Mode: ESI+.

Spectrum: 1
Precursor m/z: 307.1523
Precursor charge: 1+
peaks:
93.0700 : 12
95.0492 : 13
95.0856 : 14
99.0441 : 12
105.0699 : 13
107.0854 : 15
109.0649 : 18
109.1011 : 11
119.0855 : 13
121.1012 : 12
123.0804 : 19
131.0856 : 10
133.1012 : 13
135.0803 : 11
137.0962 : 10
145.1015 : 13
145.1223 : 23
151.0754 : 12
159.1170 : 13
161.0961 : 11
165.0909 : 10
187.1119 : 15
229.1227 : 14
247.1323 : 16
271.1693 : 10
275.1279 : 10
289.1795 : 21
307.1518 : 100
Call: Likely formula C15H24O5 ([M+Na]+, ion C15H24NaO5+). Estimated probability 0.95. tR 8.5 min.
Peak assignments: 93.0700 C7H9+; 95.0492 C6H7O+; 95.0856 C7H11+; 99.0441 C5H7O2+; 105.0699 C8H9+; 107.0854 C8H11+; 109.0649 C7H9O+ (C8H15NaO4 lost); 109.1011 C8H13+ (C7H11NaO5 lost); 119.0855 C9H11+ (C6H13NaO5 lost); 131.0856 C10H11+ (C5H13NaO5 lost); 137.0962 C9H13O+ (C6H11NaO4 lost); 145.1015 C11H13+ (C4H11NaO5 lost); 145.1223 C8H17O2+ (C7H7NaO3 lost); 151.0754 C9H11O2+ (C6H13NaO3 lost); 159.1170 C12H15+ (C3H9NaO5 lost); 161.0961 C11H13O+ (C4H11NaO4 lost); 165.0909 C10H13O2+ (C5H11NaO3 lost); 187.1119 C13H15O+ (C2H9NaO4 lost); 229.1227 C15H17O2+ (H7NaO3 lost); 247.1323 C15H19O3+ (H5NaO2 lost); 307.1518 C15H24NaO5+ (precursor)

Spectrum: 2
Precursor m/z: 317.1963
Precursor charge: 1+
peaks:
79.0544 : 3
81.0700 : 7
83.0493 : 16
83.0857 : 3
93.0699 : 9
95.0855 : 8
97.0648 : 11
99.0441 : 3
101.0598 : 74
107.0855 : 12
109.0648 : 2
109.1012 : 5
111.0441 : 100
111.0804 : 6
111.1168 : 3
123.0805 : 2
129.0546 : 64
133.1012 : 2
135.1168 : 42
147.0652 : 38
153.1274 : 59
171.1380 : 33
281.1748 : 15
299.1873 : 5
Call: Likely formula C16H28O6 ([M+H]+, ion C16H29O6+). Estimated probability 0.96. tR 8.5 min.
Peak assignments: 81.0700 C6H9+; 83.0493 C5H7O+; 93.0699 C7H9+; 95.0855 C7H11+; 97.0648 C6H9O+; 101.0598 C5H9O2+; 107.0855 C8H11+; 109.1012 C8H13+; 111.0441 C6H7O2+; 111.0804 C7H11O+; 129.0546 C6H9O3+ (C10H20O3 lost); 135.1168 C10H15+ (C6H14O6 lost); 147.0652 C6H11O4+ (C10H18O2 lost); 153.1274 C10H17O+ (C6H12O5 lost); 171.1380 C10H19O2+ (C6H10O4 lost); 281.1748 C16H25O4+ (2 H2O lost)

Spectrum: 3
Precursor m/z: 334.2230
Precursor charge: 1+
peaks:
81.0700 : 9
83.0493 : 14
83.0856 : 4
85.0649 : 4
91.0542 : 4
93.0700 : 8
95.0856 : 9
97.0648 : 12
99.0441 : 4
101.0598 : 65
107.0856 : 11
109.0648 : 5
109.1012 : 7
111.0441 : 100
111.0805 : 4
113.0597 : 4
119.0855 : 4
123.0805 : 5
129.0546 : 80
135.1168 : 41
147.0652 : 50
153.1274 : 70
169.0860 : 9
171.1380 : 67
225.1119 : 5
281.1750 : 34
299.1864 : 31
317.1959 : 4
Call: Likely formula C16H28O6 ([M+NH4]+, ion C16H32NO6+). Estimated probability 0.98. tR 8.5 min.
Peak assignments: 81.0700 C6H9+; 83.0493 C5H7O+; 91.0542 C7H7+; 93.0700 C7H9+; 95.0856 C7H11+; 97.0648 C6H9O+; 101.0598 C5H9O2+; 107.0856 C8H11+; 109.0648 C7H9O+; 109.1012 C8H13+; 111.0441 C6H7O2+; 111.0805 C7H11O+; 129.0546 C6H9O3+; 135.1168 C10H15+ (C6H17NO6 lost); 147.0652 C6H11O4+ (C10H21NO2 lost); 153.1274 C10H17O+ (C6H15NO5 lost); 169.0860 C9H13O3+ (C7H19NO3 lost); 171.1380 C10H19O2+ (C6H13NO4 lost); 281.1750 C16H25O4+ (2 H2O + NH3 lost); 299.1864 C16H27O5+ (H2O + NH3 lost); 317.1959 C16H29O6+ (NH3 lost)
Chance of each structure for C16H28O6 [M+NH4]+: O=C(O)CCCCCCCCCOC(=O)CCCCC(=O)O (in silico), p=0.17; something else, p=0.83

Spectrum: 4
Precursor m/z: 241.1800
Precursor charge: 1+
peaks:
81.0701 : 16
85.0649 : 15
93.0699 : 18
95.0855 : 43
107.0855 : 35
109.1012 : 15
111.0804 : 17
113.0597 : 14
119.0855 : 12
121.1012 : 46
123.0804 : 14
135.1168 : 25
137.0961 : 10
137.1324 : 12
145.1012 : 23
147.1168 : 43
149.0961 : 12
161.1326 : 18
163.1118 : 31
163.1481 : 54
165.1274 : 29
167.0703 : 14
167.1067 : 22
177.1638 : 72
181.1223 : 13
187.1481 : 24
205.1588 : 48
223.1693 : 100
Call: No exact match. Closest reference: FA 18:2;O ([M+H]+ 297.2424), shifted by -56.0626 (-C4H8). Ion C14H25O3+, neutral C14H24O3. The formula is firmer than the structure. tR 8.6 min.
Peak assignments: 81.0701 C6H9+ (C8H16O3 lost); 93.0699 C7H9+ (C7H16O3 lost); 95.0855 C7H11+ (C7H14O3 lost); 107.0855 C8H11+ (C6H14O3 lost); 109.1012 C8H13+ (C6H12O3 lost); 111.0804 C7H11O+ (C7H14O2 lost); 119.0855 C9H11+ (C5H14O3 lost); 135.1168 C10H15+ (C4H10O3 lost); 137.1324 C10H17+ (C4H8O3 lost); 145.1012 C11H13+ (C3H12O3 lost); 147.1168 C11H15+ (C3H10O3 lost); 161.1326 C12H17+ (C2H8O3 lost); 163.1118 C11H15O+ (C3H10O2 lost); 163.1481 C12H19+ (C2H6O3 lost); 165.1274 C11H17O+ (C3H8O2 lost); 167.1067 C10H15O2+ (C4H10O lost); 177.1638 C13H21+ (CH2O2 + H2O lost); 187.1481 C14H19+ (3 H2O lost); 205.1588 C14H21O+ (2 H2O lost); 223.1693 C14H23O2+ (H2O lost)

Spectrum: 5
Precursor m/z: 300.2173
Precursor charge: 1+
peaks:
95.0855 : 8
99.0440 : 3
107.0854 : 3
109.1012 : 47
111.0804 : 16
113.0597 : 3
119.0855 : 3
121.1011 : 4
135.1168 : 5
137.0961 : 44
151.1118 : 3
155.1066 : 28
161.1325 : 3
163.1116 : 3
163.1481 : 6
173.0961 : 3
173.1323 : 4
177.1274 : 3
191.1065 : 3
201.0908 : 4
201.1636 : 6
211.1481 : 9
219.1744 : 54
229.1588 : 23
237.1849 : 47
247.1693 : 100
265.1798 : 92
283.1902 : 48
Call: Likely formula C16H26O4 ([M+NH4]+, ion C16H30NO4+). Estimated probability 0.99. tR 8.7 min.
Peak assignments: 95.0855 C7H11+; 109.1012 C8H13+ (C8H17NO4 lost); 111.0804 C7H11O+ (C9H19NO3 lost); 135.1168 C10H15+ (C6H15NO4 lost); 137.0961 C9H13O+ (C7H17NO3 lost); 155.1066 C9H15O2+ (C7H15NO2 lost); 163.1481 C12H19+ (C4H11NO4 lost); 173.1323 C13H17+ (C3H13NO4 lost); 201.1636 C15H21+ (CH9NO4 lost); 211.1481 C16H19+ (H11NO4 lost); 219.1744 C15H23O+ (CH7NO3 lost); 229.1588 C16H21O+ (H9NO3 lost); 237.1849 C15H25O2+ (CH5NO2 lost); 247.1693 C16H23O2+ (2 H2O + NH3 lost); 265.1798 C16H25O3+ (H2O + NH3 lost); 283.1902 C16H27O4+ (NH3 lost)

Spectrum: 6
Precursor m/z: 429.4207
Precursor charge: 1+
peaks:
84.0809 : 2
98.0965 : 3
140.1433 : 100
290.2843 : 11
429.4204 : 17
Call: Ion formula C29H53N2+; adduct and structure open. Estimated probability 0.99. tR 8.7 min.
Peak assignments: 140.1433 C9H18N+; 290.2843 C20H36N+ (C9H17N lost); 429.4204 C29H53N2+ (precursor)

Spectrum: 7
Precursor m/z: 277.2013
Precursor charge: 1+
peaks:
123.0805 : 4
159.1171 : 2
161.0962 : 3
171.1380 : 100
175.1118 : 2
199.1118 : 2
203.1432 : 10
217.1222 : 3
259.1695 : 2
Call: Likely formula C14H28O5 ([M+H]+, ion C14H29O5+). Estimated probability 0.96. tR 8.7 min.
Peak assignments: 171.1380 C10H19O2+ (C4H10O3 lost)
Chance of each structure for C14H28O5 [M+H]+: 2-[2-(2-hydroxyethoxy)ethoxy]ethyl octanoate, CCCCCCCC(=O)OCCOCCOCCO, p=0.18; something else, p=0.82

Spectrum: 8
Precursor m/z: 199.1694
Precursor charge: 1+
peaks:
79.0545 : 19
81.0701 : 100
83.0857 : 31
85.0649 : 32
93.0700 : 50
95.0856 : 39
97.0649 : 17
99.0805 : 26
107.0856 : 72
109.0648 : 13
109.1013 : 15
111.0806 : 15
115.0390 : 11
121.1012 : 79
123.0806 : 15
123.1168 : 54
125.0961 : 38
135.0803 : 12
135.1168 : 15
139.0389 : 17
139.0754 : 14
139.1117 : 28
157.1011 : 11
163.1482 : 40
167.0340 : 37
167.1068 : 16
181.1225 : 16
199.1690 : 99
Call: Likely formula C12H22O2 ([M+H]+, ion C12H23O2+). Estimated probability 0.93. tR 8.7 min.
Peak assignments: 79.0545 C6H7+ (C6H16O2 lost); 81.0701 C6H9+ (C6H14O2 lost); 83.0857 C6H11+ (C6H12O2 lost); 85.0649 C5H9O+ (C7H14O lost); 93.0700 C7H9+ (C5H14O2 lost); 95.0856 C7H11+ (C5H12O2 lost); 97.0649 C6H9O+ (C6H14O lost); 99.0805 C6H11O+ (C6H12O lost); 107.0856 C8H11+ (C4H12O2 lost); 109.0648 C7H9O+ (C5H14O lost); 109.1013 C8H13+ (C4H10O2 lost); 111.0806 C7H11O+ (C5H12O lost); 123.1168 C9H15+ (C3H8O2 lost); 125.0961 C8H13O+ (C4H10O lost); 135.1168 C10H15+ (C2H8O2 lost); 139.1117 C9H15O+ (C3H8O lost); 163.1482 C12H19+ (2 H2O lost); 199.1690 C12H23O2+ (precursor)

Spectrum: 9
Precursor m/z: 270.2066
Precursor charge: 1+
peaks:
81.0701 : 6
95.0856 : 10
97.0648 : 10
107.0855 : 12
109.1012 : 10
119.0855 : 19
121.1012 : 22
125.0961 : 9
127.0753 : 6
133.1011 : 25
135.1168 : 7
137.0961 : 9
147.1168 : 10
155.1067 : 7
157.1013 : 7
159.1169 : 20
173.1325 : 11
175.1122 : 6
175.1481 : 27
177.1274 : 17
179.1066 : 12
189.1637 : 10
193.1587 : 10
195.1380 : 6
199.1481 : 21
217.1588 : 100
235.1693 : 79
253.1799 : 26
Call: Likely formula C15H24O3 ([M+NH4]+, ion C15H28NO3+). Estimated probability 1.00. tR 8.8 min.
Peak assignments: 81.0701 C6H9+ (C9H19NO3 lost); 95.0856 C7H11+ (C8H17NO3 lost); 97.0648 C6H9O+ (C9H19NO2 lost); 107.0855 C8H11+ (C7H17NO3 lost); 109.1012 C8H13+ (C7H15NO3 lost); 119.0855 C9H11+ (C6H17NO3 lost); 125.0961 C8H13O+ (C7H15NO2 lost); 127.0753 C7H11O2+ (C8H17NO lost); 135.1168 C10H15+ (C5H13NO3 lost); 137.0961 C9H13O+ (C6H15NO2 lost); 147.1168 C11H15+ (C4H13NO3 lost); 155.1067 C9H15O2+ (C6H13NO lost); 157.1013 C12H13+ (C3H15NO3 lost); 159.1169 C12H15+ (C3H13NO3 lost); 173.1325 C13H17+ (C2H11NO3 lost); 175.1122 C12H15O+ (C3H13NO2 lost); 175.1481 C13H19+ (C2H9NO3 lost); 177.1274 C12H17O+ (C3H11NO2 lost); 189.1637 C14H21+ (CH7NO3 lost); 193.1587 C13H21O+ (C2H7NO2 lost); 195.1380 C12H19O2+ (C3H9NO lost); 199.1481 C15H19+ (H9NO3 lost); 217.1588 C15H21O+ (2 H2O + NH3 lost); 235.1693 C15H23O2+ (H2O + NH3 lost); 253.1799 C15H25O3+ (NH3 lost)

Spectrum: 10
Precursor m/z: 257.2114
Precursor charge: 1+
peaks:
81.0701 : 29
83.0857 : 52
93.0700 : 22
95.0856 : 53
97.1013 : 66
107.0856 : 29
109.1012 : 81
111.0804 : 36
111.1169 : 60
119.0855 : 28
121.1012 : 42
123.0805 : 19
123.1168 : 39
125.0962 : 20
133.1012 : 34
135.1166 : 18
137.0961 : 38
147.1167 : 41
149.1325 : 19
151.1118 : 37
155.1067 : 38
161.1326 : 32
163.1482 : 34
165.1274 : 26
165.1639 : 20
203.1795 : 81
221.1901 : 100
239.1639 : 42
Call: Ion formula C15H29O3+; adduct and structure open. Estimated probability 1.00. tR 8.9 min.
Peak assignments: 81.0701 C6H9+ (C9H20O3 lost); 83.0857 C6H11+ (C9H18O3 lost); 93.0700 C7H9+ (C8H20O3 lost); 95.0856 C7H11+ (C8H18O3 lost); 97.1013 C7H13+ (C8H16O3 lost); 107.0856 C8H11+ (C7H18O3 lost); 109.1012 C8H13+ (C7H16O3 lost); 111.0804 C7H11O+ (C8H18O2 lost); 111.1169 C8H15+ (C7H14O3 lost); 119.0855 C9H11+ (C6H18O3 lost); 123.1168 C9H15+ (C6H14O3 lost); 125.0962 C8H13O+ (C7H16O2 lost); 135.1166 C10H15+ (C5H14O3 lost); 137.0961 C9H13O+ (C6H16O2 lost); 155.1067 C9H15O2+ (C6H14O lost); 161.1326 C12H17+ (C3H12O3 lost); 163.1482 C12H19+ (C3H10O3 lost); 165.1639 C12H21+ (C3H8O3 lost); 203.1795 C15H23+ (3 H2O lost); 221.1901 C15H25O+ (2 H2O lost)

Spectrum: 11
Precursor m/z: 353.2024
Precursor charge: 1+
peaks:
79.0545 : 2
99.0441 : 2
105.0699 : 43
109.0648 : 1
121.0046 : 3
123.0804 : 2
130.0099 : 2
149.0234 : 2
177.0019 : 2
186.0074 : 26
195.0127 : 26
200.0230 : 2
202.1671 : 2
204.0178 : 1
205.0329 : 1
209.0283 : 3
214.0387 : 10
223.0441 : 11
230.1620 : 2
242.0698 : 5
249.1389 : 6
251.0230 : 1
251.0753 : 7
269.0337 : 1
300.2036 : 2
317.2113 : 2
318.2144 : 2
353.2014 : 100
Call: Unassigned. tR 8.9 min.

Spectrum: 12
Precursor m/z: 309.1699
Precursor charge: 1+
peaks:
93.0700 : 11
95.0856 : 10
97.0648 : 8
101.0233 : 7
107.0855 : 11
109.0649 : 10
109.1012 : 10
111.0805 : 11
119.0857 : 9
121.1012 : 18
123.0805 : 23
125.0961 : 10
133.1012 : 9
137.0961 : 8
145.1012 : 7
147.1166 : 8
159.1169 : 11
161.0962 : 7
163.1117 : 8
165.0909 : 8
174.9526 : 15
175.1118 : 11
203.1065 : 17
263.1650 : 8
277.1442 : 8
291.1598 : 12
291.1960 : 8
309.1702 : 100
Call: Ion formula C17H25O5+; adduct and structure open. Estimated probability 1.00. tR 9.0 min.
Peak assignments: 93.0700 C7H9+; 95.0856 C7H11+; 97.0648 C6H9O+; 101.0233 C4H5O3+; 107.0855 C8H11+; 109.0649 C7H9O+; 109.1012 C8H13+; 111.0805 C7H11O+ (C10H14O4 lost); 119.0857 C9H11+ (C8H14O5 lost); 125.0961 C8H13O+ (C9H12O4 lost); 137.0961 C9H13O+ (C8H12O4 lost); 145.1012 C11H13+ (C6H12O5 lost); 147.1166 C11H15+ (C6H10O5 lost); 159.1169 C12H15+ (C5H10O5 lost); 161.0962 C11H13O+ (C6H12O4 lost); 163.1117 C11H15O+ (C6H10O4 lost); 165.0909 C10H13O2+ (C7H12O3 lost); 175.1118 C12H15O+ (C5H10O4 lost); 203.1065 C13H15O2+ (C4H10O3 lost); 263.1650 C16H23O3+ (CH2O2 lost); 277.1442 C16H21O4+ (CH4O lost); 291.1598 C17H23O4+ (H2O lost); 309.1702 C17H25O5+ (precursor)

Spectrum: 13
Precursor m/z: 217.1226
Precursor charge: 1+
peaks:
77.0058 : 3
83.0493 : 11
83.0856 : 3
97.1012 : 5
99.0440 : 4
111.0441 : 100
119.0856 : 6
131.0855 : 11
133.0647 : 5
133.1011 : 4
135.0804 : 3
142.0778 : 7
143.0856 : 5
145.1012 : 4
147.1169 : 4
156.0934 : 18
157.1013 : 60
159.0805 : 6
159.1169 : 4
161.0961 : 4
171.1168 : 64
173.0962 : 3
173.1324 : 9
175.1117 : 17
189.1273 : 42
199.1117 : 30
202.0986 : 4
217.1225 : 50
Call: Ion formula C14H17O2+; adduct and structure open. Estimated probability 1.00. tR 9.0 min.
Peak assignments: 83.0493 C5H7O+ (C9H10O lost); 97.1012 C7H13+ (C7H4O2 lost); 99.0440 C5H7O2+ (C9H10 lost); 111.0441 C6H7O2+ (C8H10 lost); 119.0856 C9H11+ (C5H6O2 lost); 131.0855 C10H11+ (C4H6O2 lost); 133.0647 C9H9O+ (C5H8O lost); 143.0856 C11H11+ (C3H6O2 lost); 147.1169 C11H15+ (C3H2O2 lost); 156.0934 C12H12+•; 157.1013 C12H13+ (C2H4O2 lost); 159.0805 C11H11O+ (C3H6O lost); 159.1169 C12H15+ (C2H2O2 lost); 161.0961 C11H13O+ (C3H4O lost); 171.1168 C13H15+ (CH2O2 lost); 173.1324 C13H17+ (CO2 lost); 175.1117 C12H15O+ (C2H2O lost); 189.1273 C13H17O+ (CO lost); 199.1117 C14H15O+ (H2O lost); 217.1225 C14H17O2+ (precursor)

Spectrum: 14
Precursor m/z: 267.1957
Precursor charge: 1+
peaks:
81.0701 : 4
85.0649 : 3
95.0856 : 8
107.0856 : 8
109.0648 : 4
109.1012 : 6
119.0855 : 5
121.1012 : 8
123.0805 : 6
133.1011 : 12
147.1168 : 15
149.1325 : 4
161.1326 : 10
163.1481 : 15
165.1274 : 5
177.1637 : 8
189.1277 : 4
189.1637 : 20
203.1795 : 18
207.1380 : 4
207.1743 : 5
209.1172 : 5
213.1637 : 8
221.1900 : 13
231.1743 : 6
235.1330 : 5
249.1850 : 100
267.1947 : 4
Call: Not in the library, but it fragments like FA 18:2;O offset by -30.0470 = -C2H6. Formula C16H26O3, [M+H]+. The formula is firmer than the structure. tR 9.0 min.
Peak assignments: 81.0701 C6H9+ (C10H18O3 lost); 95.0856 C7H11+ (C9H16O3 lost); 107.0856 C8H11+ (C8H16O3 lost); 109.0648 C7H9O+ (C9H18O2 lost); 109.1012 C8H13+ (C8H14O3 lost); 119.0855 C9H11+ (C7H16O3 lost); 147.1168 C11H15+ (C5H12O3 lost); 149.1325 C11H17+ (C5H10O3 lost); 161.1326 C12H17+ (C4H10O3 lost); 163.1481 C12H19+ (C4H8O3 lost); 165.1274 C11H17O+ (C5H10O2 lost); 177.1637 C13H21+ (C3H6O3 lost); 203.1795 C15H23+ (CH2O2 + H2O lost); 213.1637 C16H21+ (3 H2O lost); 221.1900 C15H25O+ (CH2O2 lost); 231.1743 C16H23O+ (2 H2O lost); 249.1850 C16H25O2+ (H2O lost); 267.1947 C16H27O3+ (precursor)

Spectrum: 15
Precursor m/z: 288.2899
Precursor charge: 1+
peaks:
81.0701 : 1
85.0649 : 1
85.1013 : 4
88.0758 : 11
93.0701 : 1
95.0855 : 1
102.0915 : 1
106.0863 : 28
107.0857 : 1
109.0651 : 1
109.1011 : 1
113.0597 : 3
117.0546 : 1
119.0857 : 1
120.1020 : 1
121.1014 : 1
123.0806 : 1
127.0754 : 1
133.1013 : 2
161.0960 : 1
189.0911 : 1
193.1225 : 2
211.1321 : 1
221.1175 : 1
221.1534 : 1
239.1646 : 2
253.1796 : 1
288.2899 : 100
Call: Ion formula C17H38NO2+; adduct and structure open. Estimated probability 1.00. tR 9.0 min.
Peak assignments: 85.1013 C6H13+; 95.0855 C7H11+ (C10H27NO2 lost); 109.1011 C8H13+ (C9H25NO2 lost); 288.2899 C17H38NO2+ (precursor)

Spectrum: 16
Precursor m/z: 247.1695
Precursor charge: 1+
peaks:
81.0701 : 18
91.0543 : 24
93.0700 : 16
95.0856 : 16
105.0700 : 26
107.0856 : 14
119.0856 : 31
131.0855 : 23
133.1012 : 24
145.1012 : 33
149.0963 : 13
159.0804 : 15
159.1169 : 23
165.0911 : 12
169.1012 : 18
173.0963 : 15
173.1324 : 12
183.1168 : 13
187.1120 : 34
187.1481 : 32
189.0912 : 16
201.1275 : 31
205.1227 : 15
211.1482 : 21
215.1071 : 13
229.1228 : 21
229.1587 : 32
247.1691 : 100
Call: Ion formula C16H23O2+; adduct and structure open. Estimated probability 1.00. tR 9.0 min.
Peak assignments: 81.0701 C6H9+ (C10H14O2 lost); 91.0543 C7H7+ (C9H16O2 lost); 93.0700 C7H9+ (C9H14O2 lost); 95.0856 C7H11+ (C9H12O2 lost); 105.0700 C8H9+ (C8H14O2 lost); 107.0856 C8H11+ (C8H12O2 lost); 119.0856 C9H11+ (C7H12O2 lost); 131.0855 C10H11+ (C6H12O2 lost); 145.1012 C11H13+ (C5H10O2 lost); 149.0963 C10H13O+ (C6H10O lost); 159.0804 C11H11O+ (C5H12O lost); 159.1169 C12H15+ (C4H8O2 lost); 165.0911 C10H13O2+ (C6H10 lost); 169.1012 C13H13+ (C3H10O2 lost); 173.0963 C12H13O+ (C4H10O lost); 173.1324 C13H17+ (C3H6O2 lost); 183.1168 C14H15+ (C2H8O2 lost); 187.1120 C13H15O+ (C3H8O lost); 187.1481 C14H19+ (C2H4O2 lost); 189.0912 C12H13O2+ (C4H10 lost); 201.1275 C14H17O+ (C2H6O lost); 205.1227 C13H17O2+ (C3H6 lost); 211.1482 C16H19+ (2 H2O lost); 229.1587 C16H21O+ (H2O lost); 247.1691 C16H23O2+ (precursor)

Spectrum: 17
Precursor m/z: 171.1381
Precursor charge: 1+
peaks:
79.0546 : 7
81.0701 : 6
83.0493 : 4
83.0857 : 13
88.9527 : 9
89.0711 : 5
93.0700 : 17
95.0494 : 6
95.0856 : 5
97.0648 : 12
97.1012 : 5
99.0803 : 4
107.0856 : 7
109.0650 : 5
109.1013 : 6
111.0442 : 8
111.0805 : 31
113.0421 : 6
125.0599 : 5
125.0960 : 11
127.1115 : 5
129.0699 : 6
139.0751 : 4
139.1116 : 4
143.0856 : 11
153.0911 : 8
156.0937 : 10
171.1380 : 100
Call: Likely formula C10H18O2 ([M+H]+, ion C10H19O2+). Estimated probability 0.98. tR 9.1 min.
Peak assignments: 79.0546 C6H7+ (C4H12O2 lost); 81.0701 C6H9+ (C4H10O2 lost); 83.0493 C5H7O+ (C5H12O lost); 83.0857 C6H11+ (C4H8O2 lost); 93.0700 C7H9+ (C3H10O2 lost); 95.0856 C7H11+ (C3H8O2 lost); 97.0648 C6H9O+ (C4H10O lost); 97.1012 C7H13+ (C3H6O2 lost); 99.0803 C6H11O+ (C4H8O lost); 107.0856 C8H11+ (C2H8O2 lost); 109.0650 C7H9O+ (C3H10O lost); 109.1013 C8H13+ (C2H6O2 lost); 111.0805 C7H11O+ (C3H8O lost); 125.0960 C8H13O+ (C2H6O lost); 127.1115 C8H15O+ (C2H4O lost); 139.1116 C9H15O+ (CH4O lost); 171.1380 C10H19O2+ (precursor)

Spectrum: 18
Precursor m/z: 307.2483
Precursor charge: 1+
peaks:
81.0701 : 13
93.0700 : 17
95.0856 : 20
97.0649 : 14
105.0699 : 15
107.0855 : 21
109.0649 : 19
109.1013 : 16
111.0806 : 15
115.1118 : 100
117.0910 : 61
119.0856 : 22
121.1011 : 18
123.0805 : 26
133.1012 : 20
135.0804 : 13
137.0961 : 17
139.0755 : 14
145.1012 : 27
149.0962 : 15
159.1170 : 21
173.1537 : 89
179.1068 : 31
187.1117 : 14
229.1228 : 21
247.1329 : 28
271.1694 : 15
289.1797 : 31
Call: Likely formula C16H34O5 ([M+H]+, ion C16H35O5+). Estimated probability 0.96. tR 9.1 min.
Peak assignments: 81.0701 C6H9+; 93.0700 C7H9+; 95.0856 C7H11+; 97.0649 C6H9O+; 105.0699 C8H9+; 107.0855 C8H11+; 109.0649 C7H9O+ (C9H26O4 lost); 109.1013 C8H13+ (C8H22O5 lost); 111.0806 C7H11O+ (C9H24O4 lost); 115.1118 C7H15O+ (C9H20O4 lost); 117.0910 C6H13O2+ (C10H22O3 lost); 119.0856 C9H11+ (C7H24O5 lost); 137.0961 C9H13O+ (C7H22O4 lost); 139.0755 C8H11O2+ (C8H24O3 lost); 145.1012 C11H13+ (C5H22O5 lost); 149.0962 C10H13O+ (C6H22O4 lost); 159.1170 C12H15+ (C4H20O5 lost); 173.1537 C10H21O2+ (C6H14O3 lost)
Chance of each structure for C16H34O5 [M+H]+: CCCCOCC(C)OCC(C)OCC(C)OCC(C)O, p=0.09; 2-[2-[2-(2-butoxypropoxy)propoxy]propoxy]propan-1-ol, CCCCOC(C)COC(C)COC(C)COC(C)CO, p=0.03; something else, p=0.88

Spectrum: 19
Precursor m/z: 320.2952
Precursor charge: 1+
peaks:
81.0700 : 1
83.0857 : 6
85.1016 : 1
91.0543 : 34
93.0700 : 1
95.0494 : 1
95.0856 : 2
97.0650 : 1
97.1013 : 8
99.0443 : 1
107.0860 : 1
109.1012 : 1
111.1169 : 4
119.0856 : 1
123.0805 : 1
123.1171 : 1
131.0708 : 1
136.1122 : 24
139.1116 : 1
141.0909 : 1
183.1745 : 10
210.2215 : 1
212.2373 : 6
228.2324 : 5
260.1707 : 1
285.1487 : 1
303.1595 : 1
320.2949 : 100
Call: Ion formula C21H38NO+; adduct and structure open. Likely class: Benzene and substituted derivatives. Estimated probability 1.00. tR 9.1 min.
Peak assignments: 81.0700 C6H9+; 83.0857 C6H11+; 91.0543 C7H7+; 95.0856 C7H11+; 97.1013 C7H13+; 109.1012 C8H13+; 111.1169 C8H15+; 136.1122 C9H14N+ (C12H24O lost); 183.1745 C12H23O+ (C9H15N lost); 212.2373 C14H30N+ (C7H8O lost); 228.2324 C14H30NO+ (C7H8 lost); 320.2949 C21H38NO+ (precursor)

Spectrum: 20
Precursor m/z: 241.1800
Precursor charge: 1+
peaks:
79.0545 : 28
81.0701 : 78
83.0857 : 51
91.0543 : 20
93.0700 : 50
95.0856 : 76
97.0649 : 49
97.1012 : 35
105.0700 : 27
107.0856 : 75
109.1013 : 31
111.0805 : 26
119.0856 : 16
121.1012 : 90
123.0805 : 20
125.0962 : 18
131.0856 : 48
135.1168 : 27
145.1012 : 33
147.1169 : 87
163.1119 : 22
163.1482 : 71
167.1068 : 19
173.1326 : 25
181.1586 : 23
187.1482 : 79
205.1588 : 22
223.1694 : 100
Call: Likely formula C14H24O3 ([M+H]+, ion C14H25O3+). Estimated probability 0.79. tR 9.1 min.
Peak assignments: 79.0545 C6H7+ (C8H18O3 lost); 81.0701 C6H9+ (C8H16O3 lost); 83.0857 C6H11+ (C8H14O3 lost); 91.0543 C7H7+ (C7H18O3 lost); 93.0700 C7H9+ (C7H16O3 lost); 95.0856 C7H11+ (C7H14O3 lost); 97.0649 C6H9O+ (C8H16O2 lost); 97.1012 C7H13+ (C7H12O3 lost); 105.0700 C8H9+ (C6H16O3 lost); 107.0856 C8H11+ (C6H14O3 lost); 109.1013 C8H13+ (C6H12O3 lost); 111.0805 C7H11O+ (C7H14O2 lost); 119.0856 C9H11+ (C5H14O3 lost); 125.0962 C8H13O+ (C6H12O2 lost); 131.0856 C10H11+ (C4H14O3 lost); 135.1168 C10H15+ (C4H10O3 lost); 145.1012 C11H13+ (C3H12O3 lost); 147.1169 C11H15+ (C3H10O3 lost); 163.1119 C11H15O+ (C3H10O2 lost); 163.1482 C12H19+ (C2H6O3 lost); 167.1068 C10H15O2+ (C4H10O lost); 173.1326 C13H17+ (CH8O3 lost); 181.1586 C12H21O+ (C2H4O2 lost); 187.1482 C14H19+ (3 H2O lost); 205.1588 C14H21O+ (2 H2O lost); 223.1694 C14H23O2+ (H2O lost)

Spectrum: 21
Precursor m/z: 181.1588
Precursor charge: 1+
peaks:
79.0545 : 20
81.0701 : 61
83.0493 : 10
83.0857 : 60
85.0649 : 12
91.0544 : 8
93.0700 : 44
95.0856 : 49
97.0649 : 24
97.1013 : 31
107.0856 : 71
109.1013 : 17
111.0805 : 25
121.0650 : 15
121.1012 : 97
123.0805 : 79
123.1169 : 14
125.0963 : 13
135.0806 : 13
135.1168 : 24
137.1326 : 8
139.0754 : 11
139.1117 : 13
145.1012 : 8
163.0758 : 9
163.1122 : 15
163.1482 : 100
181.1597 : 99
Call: Ion formula C12H21O+; adduct and structure open. Estimated probability 1.00. May be an in-source fragment of scan 20. tR 9.1 min.
Peak assignments: 79.0545 C6H7+ (C6H14O lost); 81.0701 C6H9+ (C6H12O lost); 83.0493 C5H7O+ (C7H14 lost); 83.0857 C6H11+ (C6H10O lost); 85.0649 C5H9O+ (C7H12 lost); 91.0544 C7H7+ (C5H14O lost); 93.0700 C7H9+ (C5H12O lost); 95.0856 C7H11+ (C5H10O lost); 97.0649 C6H9O+ (C6H12 lost); 97.1013 C7H13+ (C5H8O lost); 107.0856 C8H11+ (C4H10O lost); 109.1013 C8H13+ (C4H8O lost); 111.0805 C7H11O+ (C5H10 lost); 123.1169 C9H15+ (C3H6O lost); 125.0963 C8H13O+ (C4H8 lost); 135.1168 C10H15+ (C2H6O lost); 137.1326 C10H17+ (C2H4O lost); 139.1117 C9H15O+ (C3H6 lost); 163.1482 C12H19+ (H2O lost); 181.1597 C12H21O+ (precursor)

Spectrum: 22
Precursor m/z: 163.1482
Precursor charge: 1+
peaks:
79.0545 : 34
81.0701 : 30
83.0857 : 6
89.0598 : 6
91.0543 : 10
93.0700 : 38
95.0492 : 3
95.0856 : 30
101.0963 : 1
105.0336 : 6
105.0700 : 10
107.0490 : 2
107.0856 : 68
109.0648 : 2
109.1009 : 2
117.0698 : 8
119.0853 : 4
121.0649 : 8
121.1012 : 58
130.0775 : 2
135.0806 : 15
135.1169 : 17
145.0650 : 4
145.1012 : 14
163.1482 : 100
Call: Ion formula C12H19+; adduct and structure open. Possibly formed in the source. Estimated probability 1.00. tR 9.1 min.
Peak assignments: 79.0545 C6H7+ (C6H12 lost); 81.0701 C6H9+ (C6H10 lost); 83.0857 C6H11+ (C6H8 lost); 91.0543 C7H7+ (C5H12 lost); 93.0700 C7H9+ (C5H10 lost); 95.0856 C7H11+ (C5H8 lost); 105.0700 C8H9+ (C4H10 lost); 107.0856 C8H11+ (C4H8 lost); 119.0853 C9H11+ (C3H8 lost); 135.1169 C10H15+ (C2H4 lost); 163.1482 C12H19+ (precursor)

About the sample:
Source given for the study: environmental samples
Instrument: Q Exactive
Preparation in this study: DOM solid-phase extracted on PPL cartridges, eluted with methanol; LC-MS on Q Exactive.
Extract: PPL solid-phase extraction, methanol
Setting: water depth 2 m
Material: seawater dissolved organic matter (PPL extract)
Dataset: DOM - Patagonia Fjord
Keywords: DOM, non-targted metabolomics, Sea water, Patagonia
